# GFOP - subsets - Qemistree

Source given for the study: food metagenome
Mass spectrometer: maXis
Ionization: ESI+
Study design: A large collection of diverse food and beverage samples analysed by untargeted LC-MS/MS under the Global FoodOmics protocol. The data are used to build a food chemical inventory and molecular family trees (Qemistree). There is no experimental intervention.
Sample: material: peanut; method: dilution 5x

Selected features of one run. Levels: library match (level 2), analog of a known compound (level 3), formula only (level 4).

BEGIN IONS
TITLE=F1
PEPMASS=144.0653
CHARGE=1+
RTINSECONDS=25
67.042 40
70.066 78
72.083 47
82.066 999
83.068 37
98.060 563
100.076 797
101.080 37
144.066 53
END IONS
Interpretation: Ion C6H10NO3+, likely [M+H]+ of C6H9NO3; structure open.

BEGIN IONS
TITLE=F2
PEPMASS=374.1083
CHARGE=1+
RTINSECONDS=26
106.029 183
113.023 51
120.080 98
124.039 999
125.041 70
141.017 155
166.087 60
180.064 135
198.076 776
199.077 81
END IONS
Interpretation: Peaks explained: 198.076 C9H12NO4+, 124.039 C6H6NO2+, 120.080 C8H10N+, 106.029 C6H4NO+. Ion C15H20NO10+, likely [M+H]+ of C15H19NO10; structure open. Class: Organooxygen compounds.
Candidates for C15H19NO10 [M+H]+, with the chance of each: O=C(OCC(O)COC1OC(C(=O)O)C(O)C(O)C1O)c1cccnc1 (in silico) 0.15 | O=C(OCC(CO)OC1OC(C(=O)O)C(O)C(O)C1O)c1cccnc1 (in silico) 0.06 | none of these 0.79

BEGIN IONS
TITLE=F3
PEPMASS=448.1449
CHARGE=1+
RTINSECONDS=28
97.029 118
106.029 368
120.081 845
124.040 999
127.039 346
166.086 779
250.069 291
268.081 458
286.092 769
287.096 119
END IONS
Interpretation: Main product ions: 286.092 C12H16NO7+, 268.081 C12H14NO6+, 166.086 C9H12NO2+, 124.040 C6H6NO2+, 120.081 C8H10N+, 106.029 C6H4NO+. Ion C18H26NO12+, likely [M+H]+ of C18H25NO12; structure open.
Candidates for C18H25NO12 [M+H]+, with the chance of each: O=C(OCC1OC(OC2(CO)OC(CO)C(O)C2O)C(O)C(O)C1O)c1cccnc1 (in silico) 0.16 | O=C(OCC1OC(OC2OC(CO)C(O)C(O)C2O)C(O)C(O)C1O)c1cccnc1 (in silico) 0.05 | none of these 0.79

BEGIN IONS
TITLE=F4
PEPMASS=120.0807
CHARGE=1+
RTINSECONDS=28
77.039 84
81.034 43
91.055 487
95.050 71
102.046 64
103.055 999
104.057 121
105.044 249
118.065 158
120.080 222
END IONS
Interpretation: Peaks explained: 103.055 C8H7+, 91.055 C7H7+. Composition C8H10N+; not identified further.

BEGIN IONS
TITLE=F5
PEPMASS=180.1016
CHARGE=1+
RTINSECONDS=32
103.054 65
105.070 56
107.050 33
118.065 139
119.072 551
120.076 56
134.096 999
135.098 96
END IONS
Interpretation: Assigned ions: 134.096 C9H12N+, 118.065 C8H8N+, 105.070 C8H9+, 103.054 C8H7+. Ion C10H14NO2+, likely [M+H]+ of C10H13NO2; structure open.
Candidates for C10H13NO2 [M+H]+, with the chance of each: N-Methylphenylalanine, CNC(Cc1ccccc1)C(=O)O 0.47 | none of these 0.53

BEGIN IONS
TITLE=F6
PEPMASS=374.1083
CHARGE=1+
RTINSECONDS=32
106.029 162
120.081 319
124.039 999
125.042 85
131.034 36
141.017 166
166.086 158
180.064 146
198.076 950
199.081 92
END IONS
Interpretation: Fragments: 198.076 C9H12NO4+, 124.039 C6H6NO2+, 120.081 C8H10N+, 106.029 C6H4NO+. Ion C15H20NO10+, likely [M+H]+ of C15H19NO10; structure open. Class: Organooxygen compounds.
Candidates for C15H19NO10 [M+H]+, with the chance of each: O=C(OCC(O)COC1OC(C(=O)O)C(O)C(O)C1O)c1cccnc1 (in silico) 0.15 | O=C(OCC(CO)OC1OC(C(=O)O)C(O)C(O)C1O)c1cccnc1 (in silico) 0.06 | none of these 0.79

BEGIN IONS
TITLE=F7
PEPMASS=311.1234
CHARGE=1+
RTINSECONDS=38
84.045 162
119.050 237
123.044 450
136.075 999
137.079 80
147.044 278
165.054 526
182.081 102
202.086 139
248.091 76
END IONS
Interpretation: Characteristic ions: 136.075 tyrosine immonium. Level 2: Glutamyltyrosine | C14H18N2O6 | [M+H]+ | NC(CCC(O)=NC(Cc1ccc(O)cc1)C(=O)O)C(=O)O. Class: Carboxylic acids and derivatives.

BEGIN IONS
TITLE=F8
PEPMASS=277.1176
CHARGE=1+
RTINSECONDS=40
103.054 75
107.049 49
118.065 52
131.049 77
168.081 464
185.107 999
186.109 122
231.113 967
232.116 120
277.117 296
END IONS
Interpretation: Main product ions: 231.113 C13H15N2O2+, 185.107 C12H13N2+, 168.081 C12H10N+. Ion C14H17N2O4+, likely [M+H]+ of C14H16N2O4; structure open. Class: Carboxylic acids and derivatives.
Candidates for C14H16N2O4 [M+H]+, with the chance of each: N#CCCC(NC(Cc1ccccc1)C(=O)O)C(=O)O (in silico) 0.16 | none of these 0.84
